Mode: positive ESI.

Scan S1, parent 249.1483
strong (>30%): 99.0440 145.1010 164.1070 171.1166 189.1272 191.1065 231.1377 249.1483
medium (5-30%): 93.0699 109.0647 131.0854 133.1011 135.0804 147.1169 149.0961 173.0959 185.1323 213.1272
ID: The ion is C15H21O3+. Eluted at 2.9 min.
Peak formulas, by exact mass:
- m/z 93.0699 C7H9+
- m/z 99.0440 C5H7O2+
- m/z 109.0647 C7H9O+
- m/z 131.0854 C10H11+
- m/z 133.1011 C10H13+
- m/z 135.0804 C9H11O+
- m/z 145.1010 C11H13+
- m/z 147.1169 C11H15+
- m/z 149.0961 C10H13O+
- m/z 171.1166 C13H15+ (C2H6O3 lost)
- m/z 173.0959 C12H13O+ (C3H8O2 lost)
- m/z 185.1323 C14H17+ (CH2O2 + H2O lost)
- m/z 189.1272 C13H17O+ (C2H4O2 lost)
- m/z 191.1065 C12H15O2+ (C3H6O lost)
- m/z 213.1272 C15H17O+ (2 H2O lost)
- m/z 231.1377 C15H19O2+ (H2O lost)
- m/z 249.1483 precursor

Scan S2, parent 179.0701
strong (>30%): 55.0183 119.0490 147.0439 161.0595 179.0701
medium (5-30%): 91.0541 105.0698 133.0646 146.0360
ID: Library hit: Coniferyl aldehyde; C10H10O3; [M+H]+; COc1cc(C=CC=O)ccc1O. Class: Phenols. Eluted at 3.2 min.
Peak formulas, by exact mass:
- m/z 55.0183 C3H3O+
- m/z 91.0541 C7H7+ benzyl/tropylium
- m/z 105.0698 C8H9+ (C2H2O3 lost)
- m/z 119.0490 C8H7O+ (C2H4O2 lost)
- m/z 133.0646 C9H9O+ (CH2O2 lost)
- m/z 147.0439 C9H7O2+ coumaroyl acylium
- m/z 161.0595 C10H9O2+ (H2O lost)
- m/z 179.0701 precursor

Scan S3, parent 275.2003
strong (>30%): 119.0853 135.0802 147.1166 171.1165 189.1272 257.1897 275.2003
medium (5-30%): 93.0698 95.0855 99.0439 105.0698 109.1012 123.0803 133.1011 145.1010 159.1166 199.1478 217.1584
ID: The ion is C18H27O2+. Eluted at 3.5 min.
Peak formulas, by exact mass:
- m/z 93.0698 C7H9+
- m/z 95.0855 C7H11+
- m/z 99.0439 C5H7O2+
- m/z 105.0698 C8H9+
- m/z 109.1012 C8H13+
- m/z 119.0853 C9H11+
- m/z 123.0803 C8H11O+
- m/z 133.1011 C10H13+
- m/z 135.0802 C9H11O+
- m/z 145.1010 C11H13+
- m/z 147.1166 C11H15+
- m/z 159.1166 C12H15+
- m/z 171.1165 C13H15+
- m/z 189.1272 C13H17O+ (C5H10O lost)
- m/z 199.1478 C15H19+ (C3H8O2 lost)
- m/z 217.1584 C15H21O+ (C3H6O lost)
- m/z 257.1897 C18H25O+ (H2O lost)
- m/z 275.2003 precursor

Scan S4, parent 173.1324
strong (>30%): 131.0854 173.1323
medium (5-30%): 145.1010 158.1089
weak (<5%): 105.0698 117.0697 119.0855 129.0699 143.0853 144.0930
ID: The ion is C13H17+. Eluted at 3.1 min.
Peak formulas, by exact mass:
- m/z 105.0698 C8H9+ (C5H8 lost)
- m/z 117.0697 C9H9+ (C4H8 lost)
- m/z 119.0855 C9H11+ (C4H6 lost)
- m/z 129.0699 C10H9+ (C3H8 lost)
- m/z 131.0854 C10H11+ (C3H6 lost)
- m/z 143.0853 C11H11+ (C2H6 lost)
- m/z 145.1010 C11H13+ (C2H4 lost)
- m/z 158.1089 C12H14+•
- m/z 173.1323 precursor

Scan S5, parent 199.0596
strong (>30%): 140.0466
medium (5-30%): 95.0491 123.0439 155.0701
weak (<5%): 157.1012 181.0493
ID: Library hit: Syringic acid; C9H10O5; [M+H]+; COc1cc(C(=O)O)cc(OC)c1O. (Benzene and substituted derivatives). Eluted at 3.5 min.
Peak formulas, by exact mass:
- m/z 95.0491 C6H7O+
- m/z 123.0439 C7H7O2+ (C2H4O3 lost)
- m/z 140.0466 C7H8O3+•
- m/z 155.0701 C8H11O3+ (CO2 lost)
- m/z 181.0493 C9H9O4+ (H2O lost)

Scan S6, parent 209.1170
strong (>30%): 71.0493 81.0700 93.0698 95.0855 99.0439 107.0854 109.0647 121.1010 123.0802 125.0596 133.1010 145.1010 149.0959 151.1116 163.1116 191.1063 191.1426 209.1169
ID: The ion is C12H17O3+. Eluted at 3.5 min.
Peak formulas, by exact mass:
- m/z 71.0493 C4H7O+
- m/z 81.0700 C6H9+
- m/z 93.0698 C7H9+
- m/z 95.0855 C7H11+
- m/z 99.0439 C5H7O2+
- m/z 107.0854 C8H11+
- m/z 109.0647 C7H9O+
- m/z 123.0802 C8H11O+ (C4H6O2 lost)
- m/z 125.0596 C7H9O2+ (C5H8O lost)
- m/z 133.1010 C10H13+ (C2H4O3 lost)
- m/z 145.1010 C11H13+ (CH2O2 + H2O lost)
- m/z 149.0959 C10H13O+ (C2H4O2 lost)
- m/z 151.1116 C10H15O+ (C2H2O2 lost)
- m/z 163.1116 C11H15O+ (CH2O2 lost)
- m/z 191.1063 C12H15O2+ (H2O lost)
- m/z 209.1169 precursor

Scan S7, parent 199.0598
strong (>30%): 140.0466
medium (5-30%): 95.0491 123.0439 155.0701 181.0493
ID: C9H10O5, seen as [M+H]+. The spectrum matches Syringic acid, COc1cc(C(=O)O)cc(OC)c1O (MSI level 2). Compound class: Benzenoids > Benzene and substituted derivatives. Eluted at 3.0 min.
Peak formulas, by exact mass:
- m/z 95.0491 C6H7O+
- m/z 123.0439 C7H7O2+ (C2H4O3 lost)
- m/z 140.0466 C7H8O3+•
- m/z 155.0701 C8H11O3+ (CO2 lost)
- m/z 181.0493 C9H9O4+ (H2O lost)

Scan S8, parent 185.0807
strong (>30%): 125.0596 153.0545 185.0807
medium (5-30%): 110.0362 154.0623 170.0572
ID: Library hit: 3,4,5-Trimethoxyphenol; C9H12O4; [M+H]+; COc1cc(O)cc(OC)c1OC. Class: Phenols. Eluted at 3.5 min.
Peak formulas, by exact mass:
- m/z 125.0596 C7H9O2+ (C2H4O2 lost)
- m/z 153.0545 C8H9O3+ (CH4O lost)
- m/z 154.0623 C8H10O3+•
- m/z 185.0807 precursor

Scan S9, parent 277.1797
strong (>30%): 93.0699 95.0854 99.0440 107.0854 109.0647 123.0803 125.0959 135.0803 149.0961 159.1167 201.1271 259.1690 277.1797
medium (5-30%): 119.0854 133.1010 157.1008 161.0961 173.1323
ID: The ion is C17H25O3+. Eluted at 3.4 min.
Peak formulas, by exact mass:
- m/z 93.0699 C7H9+
- m/z 95.0854 C7H11+
- m/z 99.0440 C5H7O2+
- m/z 107.0854 C8H11+
- m/z 109.0647 C7H9O+
- m/z 119.0854 C9H11+
- m/z 123.0803 C8H11O+
- m/z 125.0959 C8H13O+
- m/z 133.1010 C10H13+
- m/z 135.0803 C9H11O+
- m/z 149.0961 C10H13O+
- m/z 157.1008 C12H13+
- m/z 159.1167 C12H15+
- m/z 161.0961 C11H13O+
- m/z 173.1323 C13H17+
- m/z 201.1271 C14H17O+ (C3H8O2 lost)
- m/z 259.1690 C17H23O2+ (H2O lost)
- m/z 277.1797 precursor

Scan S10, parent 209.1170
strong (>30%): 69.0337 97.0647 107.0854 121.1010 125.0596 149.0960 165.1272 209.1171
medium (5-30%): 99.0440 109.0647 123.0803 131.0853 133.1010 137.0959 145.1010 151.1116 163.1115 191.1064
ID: The ion is C12H17O3+. Possibly formed in the source. Eluted at 3.2 min.
Peak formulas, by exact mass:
- m/z 69.0337 C4H5O+
- m/z 97.0647 C6H9O+
- m/z 99.0440 C5H7O2+
- m/z 107.0854 C8H11+
- m/z 109.0647 C7H9O+
- m/z 123.0803 C8H11O+ (C4H6O2 lost)
- m/z 125.0596 C7H9O2+ (C5H8O lost)
- m/z 131.0853 C10H11+ (C2H6O3 lost)
- m/z 133.1010 C10H13+ (C2H4O3 lost)
- m/z 137.0959 C9H13O+ (C3H4O2 lost)
- m/z 145.1010 C11H13+ (CH2O2 + H2O lost)
- m/z 149.0960 C10H13O+ (C2H4O2 lost)
- m/z 151.1116 C10H15O+ (C2H2O2 lost)
- m/z 163.1115 C11H15O+ (CH2O2 lost)
- m/z 165.1272 C11H17O+ (CO2 lost)
- m/z 191.1064 C12H15O2+ (H2O lost)
- m/z 209.1171 precursor

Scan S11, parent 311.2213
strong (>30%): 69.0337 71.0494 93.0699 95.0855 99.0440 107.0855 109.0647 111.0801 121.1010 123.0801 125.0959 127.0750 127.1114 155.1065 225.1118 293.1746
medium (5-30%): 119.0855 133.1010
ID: The ion is C18H31O4+. Eluted at 3.6 min.
Peak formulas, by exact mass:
- m/z 69.0337 C4H5O+
- m/z 71.0494 C4H7O+
- m/z 93.0699 C7H9+
- m/z 95.0855 C7H11+
- m/z 99.0440 C5H7O2+
- m/z 107.0855 C8H11+
- m/z 109.0647 C7H9O+
- m/z 111.0801 C7H11O+
- m/z 119.0855 C9H11+
- m/z 123.0801 C8H11O+
- m/z 125.0959 C8H13O+
- m/z 127.0750 C7H11O2+
- m/z 127.1114 C8H15O+
- m/z 133.1010 C10H13+
- m/z 155.1065 C9H15O2+
- m/z 225.1118 C12H17O4+ (C6H14 lost)

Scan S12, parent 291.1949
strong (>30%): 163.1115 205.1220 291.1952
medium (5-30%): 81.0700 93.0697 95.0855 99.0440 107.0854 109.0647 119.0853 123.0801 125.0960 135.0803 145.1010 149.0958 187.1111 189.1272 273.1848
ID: The ion is C18H27O3+. Eluted at 3.4 min.
Peak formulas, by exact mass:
- m/z 81.0700 C6H9+
- m/z 93.0697 C7H9+
- m/z 95.0855 C7H11+
- m/z 99.0440 C5H7O2+
- m/z 107.0854 C8H11+
- m/z 109.0647 C7H9O+
- m/z 119.0853 C9H11+
- m/z 123.0801 C8H11O+
- m/z 125.0960 C8H13O+
- m/z 135.0803 C9H11O+
- m/z 145.1010 C11H13+
- m/z 149.0958 C10H13O+
- m/z 163.1115 C11H15O+
- m/z 187.1111 C13H15O+
- m/z 189.1272 C13H17O+
- m/z 205.1220 C13H17O2+ (C5H10O lost)
- m/z 273.1848 C18H25O2+ (H2O lost)
- m/z 291.1952 precursor

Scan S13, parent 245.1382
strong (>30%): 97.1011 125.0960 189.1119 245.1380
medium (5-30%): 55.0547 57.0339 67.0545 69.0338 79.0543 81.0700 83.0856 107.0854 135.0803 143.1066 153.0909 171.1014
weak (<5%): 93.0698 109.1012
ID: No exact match. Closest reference: Diethyl 2-methyl-3-oxosuccinate, CCOC(=O)C(=O)C(C)C(=O)OCC ([M+H]+ 203.0914), shifted by +42.0470 (+C3H6). Formula C12H20O5, [M+H]+. The formula is firmer than the structure. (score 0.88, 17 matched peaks). Eluted at 3.0 min.
Peak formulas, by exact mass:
- m/z 55.0547 C4H7+
- m/z 57.0339 C3H5O+
- m/z 67.0545 C5H7+
- m/z 69.0338 C4H5O+
- m/z 79.0543 C6H7+
- m/z 81.0700 C6H9+
- m/z 83.0856 C6H11+
- m/z 93.0698 C7H9+
- m/z 97.1011 C7H13+
- m/z 107.0854 C8H11+
- m/z 109.1012 C8H13+
- m/z 125.0960 C8H13O+
- m/z 135.0803 C9H11O+
- m/z 153.0909 C9H13O2+ (C3H8O3 lost)
- m/z 171.1014 C9H15O3+ (C3H6O2 lost)
- m/z 189.1119 C9H17O4+ (C3H4O lost)
- m/z 245.1380 precursor

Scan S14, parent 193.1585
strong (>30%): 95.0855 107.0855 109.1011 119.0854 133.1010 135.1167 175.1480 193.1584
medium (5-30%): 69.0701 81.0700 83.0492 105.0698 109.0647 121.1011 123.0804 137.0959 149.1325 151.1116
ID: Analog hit: 12-Hydroxy lauric acid | O=C(O)CCCCCCCCCCCO | [M+H-2H2O]+ | delta +12.0000 | +C. That gives C13H21O+. Treat the relationship as a lead only. Eluted at 3.1 min.
Peak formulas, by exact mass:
- m/z 69.0701 C5H9+
- m/z 81.0700 C6H9+
- m/z 83.0492 C5H7O+
- m/z 95.0855 C7H11+ (C6H10O lost)
- m/z 105.0698 C8H9+ (C5H12O lost)
- m/z 107.0855 C8H11+ (C5H10O lost)
- m/z 109.0647 C7H9O+ (C6H12 lost)
- m/z 109.1011 C8H13+ (C5H8O lost)
- m/z 119.0854 C9H11+ (C4H10O lost)
- m/z 123.0804 C8H11O+ (C5H10 lost)
- m/z 133.1010 C10H13+ (C3H8O lost)
- m/z 135.1167 C10H15+ (C3H6O lost)
- m/z 137.0959 C9H13O+ (C4H8 lost)
- m/z 149.1325 C11H17+ (C2H4O lost)
- m/z 151.1116 C10H15O+ (C3H6 lost)
- m/z 175.1480 C13H19+ (H2O lost)
- m/z 193.1584 precursor

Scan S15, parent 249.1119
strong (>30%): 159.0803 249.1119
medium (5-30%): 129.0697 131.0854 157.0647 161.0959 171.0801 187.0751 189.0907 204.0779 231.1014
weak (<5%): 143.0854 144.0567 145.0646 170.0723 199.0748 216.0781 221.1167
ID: The ion is C14H17O4+. Eluted at 3.0 min.
Peak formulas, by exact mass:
- m/z 129.0697 C10H9+
- m/z 131.0854 C10H11+
- m/z 143.0854 C11H11+
- m/z 145.0646 C10H9O+
- m/z 157.0647 C11H9O+ (C3H8O3 lost)
- m/z 159.0803 C11H11O+ (C3H6O3 lost)
- m/z 161.0959 C11H13O+ (C3H4O3 lost)
- m/z 170.0723 C12H10O+•
- m/z 171.0801 C12H11O+ (C2H6O3 lost)
- m/z 187.0751 C12H11O2+ (C2H6O2 lost)
- m/z 189.0907 C12H13O2+ (C2H4O2 lost)
- m/z 199.0748 C13H11O2+ (CH6O2 lost)
- m/z 204.0779 C12H12O3+•
- m/z 216.0781 C13H12O3+•
- m/z 221.1167 C13H17O3+ (CO lost)
- m/z 231.1014 C14H15O3+ (H2O lost)
- m/z 249.1119 precursor

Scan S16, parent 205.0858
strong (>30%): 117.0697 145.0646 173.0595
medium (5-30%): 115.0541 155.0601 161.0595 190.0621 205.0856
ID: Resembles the [M+H-H2O]+ spectrum of Sinapyl alcohol (COc1cc(C=CCO)cc(OC)c1O, m/z 193.0859); the precursor differs by +C. That gives C12H13O3+. The formula is firmer than the structure. Eluted at 3.2 min.
Peak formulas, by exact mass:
- m/z 115.0541 C9H7+ (C3H6O3 lost)
- m/z 117.0697 C9H9+ (C3H4O3 lost)
- m/z 145.0646 C10H9O+ (C2H4O2 lost)
- m/z 161.0595 C10H9O2+ (C2H4O lost)
- m/z 173.0595 C11H9O2+ (CH4O lost)
- m/z 205.0856 precursor

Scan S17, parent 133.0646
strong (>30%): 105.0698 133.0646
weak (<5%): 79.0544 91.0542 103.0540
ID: The ion is C9H9O+. Eluted at 3.4 min.
Peak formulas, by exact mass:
- m/z 79.0544 C6H7+ (C3H2O lost)
- m/z 91.0542 C7H7+ (C2H2O lost)
- m/z 103.0540 C8H7+ (CH2O lost)
- m/z 105.0698 C8H9+ (CO lost)
- m/z 133.0646 precursor

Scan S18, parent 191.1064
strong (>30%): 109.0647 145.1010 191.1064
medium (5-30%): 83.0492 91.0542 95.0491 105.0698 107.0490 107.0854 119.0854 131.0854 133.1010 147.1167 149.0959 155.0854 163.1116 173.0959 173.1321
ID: The ion is C12H15O2+. Eluted at 3.4 min.
Peak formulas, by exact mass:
- m/z 83.0492 C5H7O+
- m/z 91.0542 C7H7+
- m/z 95.0491 C6H7O+ (C6H8O lost)
- m/z 105.0698 C8H9+ (C4H6O2 lost)
- m/z 107.0490 C7H7O+ (C5H8O lost)
- m/z 107.0854 C8H11+ (C4H4O2 lost)
- m/z 109.0647 C7H9O+ (C5H6O lost)
- m/z 119.0854 C9H11+ (C3H4O2 lost)
- m/z 131.0854 C10H11+ (C2H4O2 lost)
- m/z 133.1010 C10H13+ (C2H2O2 lost)
- m/z 145.1010 C11H13+ (CH2O2 lost)
- m/z 147.1167 C11H15+ (CO2 lost)
- m/z 149.0959 C10H13O+ (C2H2O lost)
- m/z 155.0854 C12H11+ (2 H2O lost)
- m/z 163.1116 C11H15O+ (CO lost)
- m/z 173.0959 C12H13O+ (H2O lost)
- m/z 191.1064 precursor

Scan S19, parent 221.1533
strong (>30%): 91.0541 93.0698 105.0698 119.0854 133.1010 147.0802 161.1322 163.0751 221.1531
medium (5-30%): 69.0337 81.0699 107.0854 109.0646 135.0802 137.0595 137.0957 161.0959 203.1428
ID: The ion is C14H21O2+. Eluted at 3.5 min.
Peak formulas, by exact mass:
- m/z 69.0337 C4H5O+
- m/z 81.0699 C6H9+
- m/z 91.0541 C7H7+
- m/z 93.0698 C7H9+
- m/z 105.0698 C8H9+
- m/z 107.0854 C8H11+
- m/z 109.0646 C7H9O+
- m/z 119.0854 C9H11+
- m/z 133.1010 C10H13+ (C4H8O2 lost)
- m/z 135.0802 C9H11O+ (C5H10O lost)
- m/z 137.0595 C8H9O2+ (C6H12 lost)
- m/z 137.0957 C9H13O+ (C5H8O lost)
- m/z 147.0802 C10H11O+ (C4H10O lost)
- m/z 161.0959 C11H13O+ (C3H8O lost)
- m/z 161.1322 C12H17+ (C2H4O2 lost)
- m/z 163.0751 C10H11O2+ (C4H10 lost)
- m/z 203.1428 C14H19O+ (H2O lost)
- m/z 221.1531 precursor

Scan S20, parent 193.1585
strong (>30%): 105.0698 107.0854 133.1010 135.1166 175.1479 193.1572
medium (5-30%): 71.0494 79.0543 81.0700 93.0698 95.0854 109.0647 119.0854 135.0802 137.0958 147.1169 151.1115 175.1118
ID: The ion is C13H21O+. Eluted at 3.5 min.
Peak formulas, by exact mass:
- m/z 71.0494 C4H7O+
- m/z 79.0543 C6H7+
- m/z 81.0700 C6H9+
- m/z 93.0698 C7H9+
- m/z 95.0854 C7H11+ (C6H10O lost)
- m/z 105.0698 C8H9+ (C5H12O lost)
- m/z 107.0854 C8H11+ (C5H10O lost)
- m/z 109.0647 C7H9O+ (C6H12 lost)
- m/z 119.0854 C9H11+ (C4H10O lost)
- m/z 133.1010 C10H13+ (C3H8O lost)
- m/z 135.0802 C9H11O+ (C4H10 lost)
- m/z 135.1166 C10H15+ (C3H6O lost)
- m/z 137.0958 C9H13O+ (C4H8 lost)
- m/z 147.1169 C11H15+ (C2H6O lost)
- m/z 151.1115 C10H15O+ (C3H6 lost)
- m/z 175.1479 C13H19+ (H2O lost)
- m/z 193.1572 precursor

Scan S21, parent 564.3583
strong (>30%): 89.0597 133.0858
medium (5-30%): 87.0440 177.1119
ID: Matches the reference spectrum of dodecaethylene glycol. Formula C24H50O13, ion [M+NH4]+, structure OCCOCCOCCOCCOCCOCCOCCOCCOCCOCCOCCOCCO. (Organic oxygen compounds / Organooxygen compounds). Eluted at 3.0 min.
Peak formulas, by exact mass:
- m/z 87.0440 C4H7O2+
- m/z 89.0597 C4H9O2+ (piece *CCOCCO)
- m/z 133.0858 C6H13O3+ (piece *CCOCCOCCO)
- m/z 177.1119 C8H17O4+ (piece *CCOCCOCCOCCO)

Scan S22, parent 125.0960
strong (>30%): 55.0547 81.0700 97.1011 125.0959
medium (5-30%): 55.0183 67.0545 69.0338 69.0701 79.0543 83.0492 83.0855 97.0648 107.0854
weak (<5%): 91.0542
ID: The ion is C8H13O+. Eluted at 3.3 min.
Peak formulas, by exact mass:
- m/z 55.0183 C3H3O+ (C5H10 lost)
- m/z 55.0547 C4H7+ (C4H6O lost)
- m/z 67.0545 C5H7+ (C3H6O lost)
- m/z 69.0338 C4H5O+ (C4H8 lost)
- m/z 69.0701 C5H9+ (C3H4O lost)
- m/z 79.0543 C6H7+ (C2H6O lost)
- m/z 81.0700 C6H9+ (C2H4O lost)
- m/z 83.0492 C5H7O+ (C3H6 lost)
- m/z 83.0855 C6H11+ (C2H2O lost)
- m/z 91.0542 C7H7+ (CH6O lost)
- m/z 97.0648 C6H9O+ (C2H4 lost)
- m/z 97.1011 C7H13+ (CO lost)
- m/z 107.0854 C8H11+ (H2O lost)
- m/z 125.0959 precursor

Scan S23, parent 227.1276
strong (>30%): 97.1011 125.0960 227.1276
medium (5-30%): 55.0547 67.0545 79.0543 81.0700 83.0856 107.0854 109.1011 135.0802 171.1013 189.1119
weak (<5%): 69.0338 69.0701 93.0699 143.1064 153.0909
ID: The ion is C12H19O4+. Eluted at 3.1 min.
Peak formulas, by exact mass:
- m/z 55.0547 C4H7+
- m/z 67.0545 C5H7+
- m/z 69.0338 C4H5O+
- m/z 69.0701 C5H9+
- m/z 79.0543 C6H7+
- m/z 81.0700 C6H9+
- m/z 83.0856 C6H11+
- m/z 93.0699 C7H9+
- m/z 97.1011 C7H13+
- m/z 107.0854 C8H11+
- m/z 109.1011 C8H13+
- m/z 125.0960 C8H13O+
- m/z 135.0802 C9H11O+ (C3H8O3 lost)
- m/z 143.1064 C8H15O2+ (C4H4O2 lost)
- m/z 153.0909 C9H13O2+ (C3H6O2 lost)
- m/z 171.1013 C9H15O3+ (C3H4O lost)
- m/z 189.1119 C9H17O4+ (C3H2 lost)
- m/z 227.1276 precursor

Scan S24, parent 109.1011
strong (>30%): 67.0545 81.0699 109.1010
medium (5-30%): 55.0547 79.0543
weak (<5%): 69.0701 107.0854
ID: The ion is C8H13+. Possibly formed in the source. Eluted at 3.0 min.
Peak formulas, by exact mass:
- m/z 55.0547 C4H7+ (C4H6 lost)
- m/z 67.0545 C5H7+ (C3H6 lost)
- m/z 69.0701 C5H9+ (C3H4 lost)
- m/z 79.0543 C6H7+ (C2H6 lost)
- m/z 81.0699 C6H9+ (C2H4 lost)
- m/z 109.1010 precursor

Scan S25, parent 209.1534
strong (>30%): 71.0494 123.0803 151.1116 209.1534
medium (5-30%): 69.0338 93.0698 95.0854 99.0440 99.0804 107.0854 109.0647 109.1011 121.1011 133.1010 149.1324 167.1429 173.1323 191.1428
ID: Ion C13H21O2+, likely [M+H]+ of C13H20O2; structure open. Eluted at 3.1 min.
Possible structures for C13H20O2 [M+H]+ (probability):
- CC(=O)C=CC12OC1(C)CCCC2(C)C (0.19)
- 3,5,5-trimethyl-4-(3-oxobutyl)cyclohex-2-en-1-one, CC(=O)CCC1C(C)=CC(=O)CC1(C)C (0.09)
- something else (0.72)
Peak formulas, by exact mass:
- m/z 69.0338 C4H5O+
- m/z 71.0494 C4H7O+
- m/z 93.0698 C7H9+
- m/z 95.0854 C7H11+
- m/z 99.0440 C5H7O2+
- m/z 99.0804 C6H11O+
- m/z 107.0854 C8H11+
- m/z 109.0647 C7H9O+
- m/z 109.1011 C8H13+
- m/z 123.0803 C8H11O+ (C5H10O lost)
- m/z 133.1010 C10H13+ (C3H8O2 lost)
- m/z 149.1324 C11H17+ (C2H4O2 lost)
- m/z 151.1116 C10H15O+ (C3H6O lost)
- m/z 167.1429 C11H19O+ (C2H2O lost)
- m/z 173.1323 C13H17+ (2 H2O lost)
- m/z 191.1428 C13H19O+ (H2O lost)
- m/z 209.1534 precursor

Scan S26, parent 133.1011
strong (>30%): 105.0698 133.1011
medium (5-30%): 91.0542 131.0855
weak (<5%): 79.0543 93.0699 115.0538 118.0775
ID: The ion is C10H13+. Eluted at 3.1 min.
Peak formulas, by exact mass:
- m/z 79.0543 C6H7+ (C4H6 lost)
- m/z 91.0542 C7H7+ (C3H6 lost)
- m/z 93.0699 C7H9+ (C3H4 lost)
- m/z 105.0698 C8H9+ (C2H4 lost)
- m/z 133.1011 precursor

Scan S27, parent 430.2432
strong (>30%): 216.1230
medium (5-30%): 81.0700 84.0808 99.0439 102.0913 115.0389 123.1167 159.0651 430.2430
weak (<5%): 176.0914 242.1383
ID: The ion is C21H36NO8+. Class: Carboxylic acids and derivatives. Eluted at 3.2 min.
Peak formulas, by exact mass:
- m/z 81.0700 C6H9+
- m/z 84.0808 C5H10N+
- m/z 99.0439 C5H7O2+
- m/z 102.0913 C5H12NO+
- m/z 115.0389 C5H7O3+
- m/z 123.1167 C9H15+
- m/z 159.0651 C7H11O4+
- m/z 176.0914 C7H14NO4+
- m/z 216.1230 C10H18NO4+
- m/z 242.1383 C12H20NO4+
- m/z 430.2430 precursor

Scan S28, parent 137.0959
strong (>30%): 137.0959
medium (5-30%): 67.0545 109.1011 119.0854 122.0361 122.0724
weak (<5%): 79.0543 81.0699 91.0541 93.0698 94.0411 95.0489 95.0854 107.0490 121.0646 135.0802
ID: The ion is C9H13O+. Eluted at 3.2 min.
Peak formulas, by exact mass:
- m/z 67.0545 C5H7+ (C4H6O lost)
- m/z 79.0543 C6H7+ (C3H6O lost)
- m/z 81.0699 C6H9+ (C3H4O lost)
- m/z 91.0541 C7H7+ (C2H6O lost)
- m/z 93.0698 C7H9+ (C2H4O lost)
- m/z 95.0489 C6H7O+ (C3H6 lost)
- m/z 95.0854 C7H11+ (C2H2O lost)
- m/z 107.0490 C7H7O+ (C2H6 lost)
- m/z 109.1011 C8H13+ (CO lost)
- m/z 119.0854 C9H11+ (H2O lost)
- m/z 121.0646 C8H9O+ (CH4 lost)
- m/z 122.0724 C8H10O+•
- m/z 137.0959 precursor

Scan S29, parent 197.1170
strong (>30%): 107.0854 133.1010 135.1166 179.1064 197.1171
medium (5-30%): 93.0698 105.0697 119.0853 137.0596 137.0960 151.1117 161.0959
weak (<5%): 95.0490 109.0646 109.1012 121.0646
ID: Level 2: Loliolide | C11H16O3 | [M+H]+ | CC1(C)CC(O)CC2(C)OC(=O)C=C12. Class: Benzofurans. Eluted at 3.0 min.
Peak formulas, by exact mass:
- m/z 93.0698 C7H9+
- m/z 95.0490 C6H7O+
- m/z 105.0697 C8H9+ (C3H8O3 lost)
- m/z 107.0854 C8H11+ (C3H6O3 lost)
- m/z 109.0646 C7H9O+ (C4H8O2 lost)
- m/z 109.1012 C8H13+ (C3H4O3 lost)
- m/z 119.0853 C9H11+ (C2H6O3 lost)
- m/z 121.0646 C8H9O+ (C3H8O2 lost)
- m/z 133.1010 C10H13+ (CH2O2 + H2O lost)
- m/z 135.1166 C10H15+ (CH2O3 lost)
- m/z 137.0596 C8H9O2+ (C3H8O lost)
- m/z 137.0960 C9H13O+ (C2H4O2 lost)
- m/z 151.1117 C10H15O+ (CH2O2 lost)
- m/z 161.0959 C11H13O+ (2 H2O lost)
- m/z 179.1064 C11H15O2+ (H2O lost)
- m/z 197.1171 precursor

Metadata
Source given for the study: environmental samples
Instrument: Q Exactive
This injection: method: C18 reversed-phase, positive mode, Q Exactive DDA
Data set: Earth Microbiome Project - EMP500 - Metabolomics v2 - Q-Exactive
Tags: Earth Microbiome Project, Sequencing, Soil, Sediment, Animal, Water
